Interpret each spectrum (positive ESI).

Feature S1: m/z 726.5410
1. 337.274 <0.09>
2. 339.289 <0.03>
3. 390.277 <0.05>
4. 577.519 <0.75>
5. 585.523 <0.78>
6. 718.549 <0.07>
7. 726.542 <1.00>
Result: Ion formula C41H77NO7P+; adduct and structure open. Likely class: Glycerophospholipids. (p = 0.99). Retention time: 6.7 min.
Peak assignments: 726.542: C41H77NO7P+ precursor; 585.523: C39H69O3+; 577.519: C37H69O4+; 390.277: C20H41NO4P+; 337.274: C21H37O3+

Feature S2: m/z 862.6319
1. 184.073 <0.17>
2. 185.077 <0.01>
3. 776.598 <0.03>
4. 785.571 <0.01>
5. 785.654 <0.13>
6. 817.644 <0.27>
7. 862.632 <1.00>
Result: Fragments are those of a phosphatidylcholine. Mass fits PC 42:6, C50H88NO8P, as [M+H]+. Retention time: 7.3 min.
Peak assignments: 862.632: C50H89NO8P+ precursor; 776.598: C46H83NO6P+; 184.073: C5H15NO4P+

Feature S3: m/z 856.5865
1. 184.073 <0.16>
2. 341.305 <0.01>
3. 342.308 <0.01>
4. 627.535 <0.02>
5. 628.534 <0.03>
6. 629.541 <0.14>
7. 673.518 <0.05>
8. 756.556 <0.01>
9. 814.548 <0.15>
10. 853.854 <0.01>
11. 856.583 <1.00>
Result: Lipid: PC 42:9 (C50H82NO8P, [M+H]+). Sum composition; the individual chains are not resolved. Retention time: 6.0 min.
Peak assignments: 856.583: C50H83NO8P+ precursor; 814.548: C48H79O8P+•; 627.535: C41H71O4+; 184.073: C5H15NO4P+

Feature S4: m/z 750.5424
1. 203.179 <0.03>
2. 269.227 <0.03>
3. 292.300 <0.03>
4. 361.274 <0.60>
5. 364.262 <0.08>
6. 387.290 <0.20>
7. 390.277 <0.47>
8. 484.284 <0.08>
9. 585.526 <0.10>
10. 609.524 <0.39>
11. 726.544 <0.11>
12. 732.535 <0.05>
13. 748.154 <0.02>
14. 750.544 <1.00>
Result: Ion formula C43H77NO7P+; adduct and structure open. Likely class: Glycerophospholipids. (p = 0.99). Retention time: 6.7 min.
Peak assignments: 750.544: C43H77NO7P+ precursor; 732.535: C43H75NO6P+; 609.524: C41H69O3+; 585.526: C39H69O3+; 484.284: C25H43NO6P+; 390.277: C20H41NO4P+; 387.290: C25H39O3+; 361.274: C23H37O3+; 292.300: C20H38N+; 269.227: C20H29+; 203.179: C15H23+

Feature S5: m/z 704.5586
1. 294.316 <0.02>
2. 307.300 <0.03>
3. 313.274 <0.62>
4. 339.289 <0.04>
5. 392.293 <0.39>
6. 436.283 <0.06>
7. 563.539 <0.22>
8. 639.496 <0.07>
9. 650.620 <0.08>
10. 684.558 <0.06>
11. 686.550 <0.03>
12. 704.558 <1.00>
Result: Ion formula C39H79NO7P+; adduct and structure open. Likely class: Glycerophospholipids. (p = 1.00). Retention time: 7.5 min.
Peak assignments: 704.558: C39H79NO7P+ precursor; 686.550: C39H77NO6P+; 639.496: C37H70NO5P+•; 563.539: C37H71O3+; 436.283: C21H43NO6P+; 392.293: C20H43NO4P+; 339.289: C21H39O3+; 313.274: C19H37O3+; 307.300: C21H39O+

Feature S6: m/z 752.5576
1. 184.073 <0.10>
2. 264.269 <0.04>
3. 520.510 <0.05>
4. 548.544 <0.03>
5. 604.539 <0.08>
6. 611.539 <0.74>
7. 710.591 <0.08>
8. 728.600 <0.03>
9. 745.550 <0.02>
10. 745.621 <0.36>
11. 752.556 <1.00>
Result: Ion formula C43H79NO7P+; adduct and structure open. Likely class: Glycerophospholipids. (p = 0.96). Retention time: 6.8 min.
Peak assignments: 752.556: C43H79NO7P+ precursor; 611.539: C41H71O3+; 520.510: C34H66NO2+; 264.269: C18H34N+; 184.073: C5H15NO4P+

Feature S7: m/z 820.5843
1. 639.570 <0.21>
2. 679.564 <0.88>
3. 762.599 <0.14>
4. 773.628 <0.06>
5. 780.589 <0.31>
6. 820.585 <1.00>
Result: phosphatidylethanolamine; PE 42:6; C47H82NO8P; [M+H]+. Retention time: 7.4 min.
Peak assignments: 820.585: C47H83NO8P+ precursor; 639.570: C43H75O3+

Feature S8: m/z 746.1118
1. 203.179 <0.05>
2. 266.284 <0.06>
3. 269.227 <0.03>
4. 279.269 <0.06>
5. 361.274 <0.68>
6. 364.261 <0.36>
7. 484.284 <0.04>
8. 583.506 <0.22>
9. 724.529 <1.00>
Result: No confident match or formula. Retention time: 6.6 min.

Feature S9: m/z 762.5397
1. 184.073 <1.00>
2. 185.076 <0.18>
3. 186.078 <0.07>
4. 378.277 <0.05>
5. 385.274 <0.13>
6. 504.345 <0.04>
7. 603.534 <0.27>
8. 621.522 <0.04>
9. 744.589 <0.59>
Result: [M+H]+ of PC O-36:7, C44H76NO7P (rule-based lipid annotation). Retention time: 6.9 min.
Peak assignments: 603.534: C39H71O4+; 385.274: C25H37O3+; 378.277: C19H41NO4P+; 184.073: C5H15NO4P+

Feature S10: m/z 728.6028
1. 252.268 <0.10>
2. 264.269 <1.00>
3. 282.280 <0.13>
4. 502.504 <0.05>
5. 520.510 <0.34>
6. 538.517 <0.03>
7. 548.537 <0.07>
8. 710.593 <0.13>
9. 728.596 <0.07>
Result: Lipid: HexCer 18:1;O2/18:0 (C42H81NO8, [M+H]+). Double-bond positions are not determined. Retention time: 6.8 min.
Peak assignments: 728.596: C42H82NO8+ precursor; 710.593: C42H80NO7+; 520.510: C34H66NO2+; 282.280: C18H36NO+; 264.269: C18H34N+; 252.268: C17H34N+

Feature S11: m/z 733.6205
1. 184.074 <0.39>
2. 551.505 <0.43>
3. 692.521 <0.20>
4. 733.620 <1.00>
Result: Level 3: SM 36:0;O2 | C41H85N2O6P | [M+H]+. Retention time: 6.7 min.
Peak assignments: 733.620: C41H86N2O6P+ precursor; 184.074: C5H15NO4P+

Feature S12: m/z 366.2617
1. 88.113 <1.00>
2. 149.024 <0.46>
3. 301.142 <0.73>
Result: Unknown. Retention time: 7.3 min.

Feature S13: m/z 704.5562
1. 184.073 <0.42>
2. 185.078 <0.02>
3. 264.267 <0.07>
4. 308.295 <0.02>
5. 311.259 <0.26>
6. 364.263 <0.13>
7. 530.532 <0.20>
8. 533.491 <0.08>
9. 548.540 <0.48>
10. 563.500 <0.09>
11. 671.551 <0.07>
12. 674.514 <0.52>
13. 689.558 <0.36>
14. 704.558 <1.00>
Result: [M+H]+ of PC O-31:1, C39H78NO7P (rule-based lipid annotation). Only the total of carbons and double bonds is known. Retention time: 6.5 min.
Peak assignments: 704.558: C39H79NO7P+ precursor; 674.514: C37H73NO7P+; 548.540: C36H70NO2+; 533.491: C35H65O3+; 530.532: C36H68NO+; 311.259: C19H35O3+; 308.295: C20H38NO+; 184.073: C5H15NO4P+

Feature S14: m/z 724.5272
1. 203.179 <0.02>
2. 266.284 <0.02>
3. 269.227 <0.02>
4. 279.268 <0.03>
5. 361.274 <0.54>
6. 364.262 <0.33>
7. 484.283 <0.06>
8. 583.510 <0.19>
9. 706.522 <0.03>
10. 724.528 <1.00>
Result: Ion formula C41H75NO7P+; adduct and structure open. Likely class: Glycerophospholipids. (p = 1.00). Retention time: 6.6 min.
Peak assignments: 724.528: C41H75NO7P+ precursor; 706.522: C41H73NO6P+; 583.510: C39H67O3+; 484.283: C25H43NO6P+; 361.274: C23H37O3+; 279.268: C19H35O+; 203.179: C15H23+

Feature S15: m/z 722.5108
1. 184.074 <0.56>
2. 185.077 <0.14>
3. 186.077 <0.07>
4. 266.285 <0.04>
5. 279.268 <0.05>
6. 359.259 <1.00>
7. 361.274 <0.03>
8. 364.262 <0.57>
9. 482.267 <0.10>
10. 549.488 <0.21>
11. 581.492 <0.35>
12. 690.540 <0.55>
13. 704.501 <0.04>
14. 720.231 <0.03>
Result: Ion formula C41H73NO7P+; adduct and structure open. Likely class: Glycerophospholipids. (p = 0.99). Retention time: 6.2 min.
Peak assignments: 704.501: C41H71NO6P+; 581.492: C39H65O3+; 549.488: C35H65O4+; 482.267: C25H41NO6P+; 364.262: C18H39NO4P+; 359.259: C23H35O3+; 279.268: C19H35O+; 184.074: C5H15NO4P+

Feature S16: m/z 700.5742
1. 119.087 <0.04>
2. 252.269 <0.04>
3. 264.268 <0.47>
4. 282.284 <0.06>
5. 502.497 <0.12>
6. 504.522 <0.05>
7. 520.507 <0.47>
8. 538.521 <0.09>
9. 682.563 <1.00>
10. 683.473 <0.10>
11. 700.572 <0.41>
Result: Level 3: HexCer 18:1;O2/16:0 | C40H77NO8 | [M+H]+. Double-bond positions are not determined. Retention time: 6.1 min.
Peak assignments: 700.572: C40H78NO8+ precursor; 682.563: C40H76NO7+; 538.521: C34H68NO3+; 520.507: C34H66NO2+; 502.497: C34H64NO+; 264.268: C18H34N+; 252.269: C17H34N+

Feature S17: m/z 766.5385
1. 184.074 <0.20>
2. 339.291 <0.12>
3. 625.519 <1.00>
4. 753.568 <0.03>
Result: Ion formula C43H77NO8P+; adduct and structure open. Likely class: Glycerophospholipids. (p = 1.00). Retention time: 6.4 min.
Peak assignments: 625.519: C41H69O4+; 339.291: C21H39O3+; 184.074: C5H15NO4P+

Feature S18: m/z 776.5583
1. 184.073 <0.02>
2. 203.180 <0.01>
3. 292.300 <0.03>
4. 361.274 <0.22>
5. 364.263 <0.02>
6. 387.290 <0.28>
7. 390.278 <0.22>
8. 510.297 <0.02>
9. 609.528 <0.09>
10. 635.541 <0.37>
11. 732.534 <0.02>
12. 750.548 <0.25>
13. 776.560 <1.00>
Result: Ion formula C45H79NO7P+; adduct and structure open. Likely class: Glycerophospholipids. (p = 0.99). Retention time: 6.7 min.
Peak assignments: 776.560: C45H79NO7P+ precursor; 750.548: C43H77NO7P+; 732.534: C43H75NO6P+; 635.541: C43H71O3+; 510.297: C27H45NO6P+; 387.290: C25H39O3+; 361.274: C23H37O3+; 292.300: C20H38N+; 203.180: C15H23+; 184.073: C5H15NO4P+

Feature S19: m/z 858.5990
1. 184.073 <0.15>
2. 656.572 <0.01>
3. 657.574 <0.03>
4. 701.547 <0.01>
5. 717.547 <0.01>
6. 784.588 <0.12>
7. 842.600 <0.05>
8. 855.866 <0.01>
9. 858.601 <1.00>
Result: Lipid: PC 42:8 (C50H84NO8P, [M+H]+). Retention time: 6.3 min.
Peak assignments: 858.601: C50H85NO8P+ precursor; 184.073: C5H15NO4P+

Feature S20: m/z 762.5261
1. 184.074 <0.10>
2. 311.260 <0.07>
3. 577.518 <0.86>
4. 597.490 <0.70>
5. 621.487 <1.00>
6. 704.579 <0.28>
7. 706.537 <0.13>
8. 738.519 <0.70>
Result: Fragments are those of a phosphatidylserine. Mass fits PS 34:1, C40H76NO10P, as [M+H]+. Only the total of carbons and double bonds is known. Retention time: 5.8 min.
Peak assignments: 706.537: C38H77NO8P+; 621.487: C34H70O7P+; 597.490: C39H65O4+; 577.518: C37H69O4+; 311.260: C19H35O3+

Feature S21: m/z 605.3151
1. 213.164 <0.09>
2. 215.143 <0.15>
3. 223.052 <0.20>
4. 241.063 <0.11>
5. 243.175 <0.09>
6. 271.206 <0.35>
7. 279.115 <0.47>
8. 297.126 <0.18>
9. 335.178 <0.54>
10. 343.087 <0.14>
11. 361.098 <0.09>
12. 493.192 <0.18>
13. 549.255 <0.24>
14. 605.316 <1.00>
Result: C33H50O6P2, [M+H]+: Bis (2,4-di-tert-butylphenyl) pentaerythritol diphosphite or an isomer (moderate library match). CC(C)(C)c1ccc(OP2OCC3(CO2)COP(Oc2ccc(C(C)(C)C)cc2C(C)(C)C)OC3)c(C(C)(C)C)c1. Retention time: 7.2 min.
Peak assignments: 605.316: C33H51O6P2+ precursor; 335.178: C19H28O3P+; 279.115: C15H20O3P+; 271.206: C19H27O+; 243.175: C17H23O+; 223.052: C11H12O3P+; 215.143: C15H19O+; 213.164: C16H21+

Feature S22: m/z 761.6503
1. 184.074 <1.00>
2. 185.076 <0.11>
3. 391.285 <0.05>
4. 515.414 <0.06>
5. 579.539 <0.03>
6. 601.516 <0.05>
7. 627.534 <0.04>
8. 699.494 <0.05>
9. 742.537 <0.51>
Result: Fragments are those of a sphingomyelin. Mass fits SM 38:0;O2, C43H89N2O6P, as [M+H]+. Retention time: 7.3 min.
Peak assignments: 184.074: C5H15NO4P+

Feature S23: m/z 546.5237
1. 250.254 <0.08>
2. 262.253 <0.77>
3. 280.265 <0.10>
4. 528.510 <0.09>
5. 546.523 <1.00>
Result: Ion formula C36H68NO2+; adduct and structure open. Likely class: Fatty Acyls. (p = 1.00). Retention time: 6.9 min.
Peak assignments: 546.523: C36H68NO2+ precursor; 280.265: C18H34NO+; 262.253: C18H32N+; 250.254: C17H32N+

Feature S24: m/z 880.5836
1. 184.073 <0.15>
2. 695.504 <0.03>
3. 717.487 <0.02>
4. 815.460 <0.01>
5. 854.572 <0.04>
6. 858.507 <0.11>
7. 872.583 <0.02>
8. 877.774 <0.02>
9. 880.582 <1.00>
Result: PC 44:11, C52H82NO8P, [M+H]+; phosphatidylcholine by its class-specific fragments. Only the total of carbons and double bonds is known. Retention time: 5.7 min.
Peak assignments: 880.582: C52H83NO8P+ precursor; 854.572: C50H81NO8P+; 184.073: C5H15NO4P+

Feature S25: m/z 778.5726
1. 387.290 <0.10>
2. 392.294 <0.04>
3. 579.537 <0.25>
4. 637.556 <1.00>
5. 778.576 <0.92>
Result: Likely formula C45H80NO7P ([M+H]+, ion C45H81NO7P+). Likely class: Glycerophospholipids. (p = 0.96). Retention time: 7.2 min.
Peak assignments: 778.576: C45H81NO7P+ precursor; 637.556: C43H73O3+; 387.290: C25H39O3+

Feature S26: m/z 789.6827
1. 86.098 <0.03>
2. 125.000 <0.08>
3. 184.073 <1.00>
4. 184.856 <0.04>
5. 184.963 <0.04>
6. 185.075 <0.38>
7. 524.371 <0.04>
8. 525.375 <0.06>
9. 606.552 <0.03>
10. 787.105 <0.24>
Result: Fragments are those of a sphingomyelin. Mass fits SM 40:0;O2, C45H93N2O6P, as [M+H]+. Sum composition; the individual chains are not resolved. Retention time: 7.2 min.
Peak assignments: 184.073: C5H15NO4P+; 125.000: C2H6O4P+

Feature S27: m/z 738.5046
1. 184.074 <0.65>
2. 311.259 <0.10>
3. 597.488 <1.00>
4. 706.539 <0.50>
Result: Ion formula C41H73NO8P+; adduct and structure open. Likely class: Glycerophospholipids. (p = 0.99). Retention time: 5.8 min.
Peak assignments: 597.488: C39H65O4+; 311.259: C19H35O3+; 184.074: C5H15NO4P+

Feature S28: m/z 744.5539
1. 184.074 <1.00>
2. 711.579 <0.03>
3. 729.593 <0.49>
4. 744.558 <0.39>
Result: Best ion formula, uncertain: C41H79NO8P+. Retention time: 5.9 min.
Peak assignments: 744.558: C41H79NO8P+ precursor; 184.074: C5H15NO4P+

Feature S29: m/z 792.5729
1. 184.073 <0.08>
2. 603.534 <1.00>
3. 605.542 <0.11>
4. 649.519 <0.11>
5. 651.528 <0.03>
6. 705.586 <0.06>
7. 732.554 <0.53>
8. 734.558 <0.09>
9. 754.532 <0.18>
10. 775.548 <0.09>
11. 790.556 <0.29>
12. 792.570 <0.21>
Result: Ion formula C42H83NO10P+; adduct and structure open. Likely class: Glycerophospholipids. (p = 0.98). Retention time: 6.0 min.
Peak assignments: 792.570: C42H83NO10P+ precursor; 775.548: C42H80O10P+; 732.554: C40H79NO8P+; 649.519: C36H74O7P+; 603.534: C39H71O4+; 184.073: C5H15NO4P+

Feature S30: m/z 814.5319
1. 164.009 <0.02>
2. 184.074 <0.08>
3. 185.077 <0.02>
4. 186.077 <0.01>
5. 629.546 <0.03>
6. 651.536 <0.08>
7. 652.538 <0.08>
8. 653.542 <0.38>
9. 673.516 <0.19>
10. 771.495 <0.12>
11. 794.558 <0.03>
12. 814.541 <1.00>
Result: Ion formula C45H78NNaO8P+; adduct and structure open. Likely class: Glycerophospholipids. (p = 0.94). Retention time: 6.8 min.
Peak assignments: 814.541: C45H78NNaO8P+ precursor; 771.495: C43H73NaO8P+; 673.516: C43H70NaO4+; 629.546: C39H74NaO4+; 164.009: C2H8NNaO4P+

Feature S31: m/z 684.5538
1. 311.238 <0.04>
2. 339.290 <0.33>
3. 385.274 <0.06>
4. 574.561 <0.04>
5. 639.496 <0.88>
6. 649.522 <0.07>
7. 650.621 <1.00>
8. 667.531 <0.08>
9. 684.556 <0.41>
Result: Level 3: DG 18:1_22:6 | C43H70O5 | [M+NH4]+. Chain lengths come from the fragments; sn-positions and double-bond positions are open. Retention time: 7.5 min.
Peak assignments: 684.556: C43H74NO5+ precursor; 667.531: C43H71O5+; 649.522: C43H69O4+; 639.496: C41H67O5+; 385.274: C25H37O3+; 339.290: C21H39O3+; 311.238: C22H31O+

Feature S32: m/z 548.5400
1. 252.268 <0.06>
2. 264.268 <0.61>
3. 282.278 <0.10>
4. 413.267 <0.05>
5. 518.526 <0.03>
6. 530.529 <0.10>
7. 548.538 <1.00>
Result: Ion formula C36H70NO2+; adduct and structure open. Likely class: Sphingolipids. (p = 1.00). Retention time: 7.4 min.
Peak assignments: 548.538: C36H70NO2+ precursor; 530.529: C36H68NO+; 282.278: C18H36NO+; 264.268: C18H34N+; 252.268: C17H34N+

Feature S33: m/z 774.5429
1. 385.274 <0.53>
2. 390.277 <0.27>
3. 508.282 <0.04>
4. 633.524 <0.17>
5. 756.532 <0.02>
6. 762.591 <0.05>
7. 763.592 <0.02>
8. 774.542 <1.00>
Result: Likely formula C45H76NO7P ([M+H]+, ion C45H77NO7P+). Likely class: Glycerophospholipids. (p = 1.00). Retention time: 6.6 min.
Peak assignments: 774.542: C45H77NO7P+ precursor; 756.532: C45H75NO6P+; 633.524: C43H69O3+; 508.282: C27H43NO6P+; 390.277: C20H41NO4P+

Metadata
Organism: Mus musculus
Genotype: Abca1/Abcg1 double knockout, cone specific
Material: retinal tissue
Time: 1 year old
Data set: Metabolomics Workbench ST000682 - GNPS - Retinal tissue knockout to study efflux of cholesterol (AGCA1/G1 double KO - TY and LysM cre) - part II
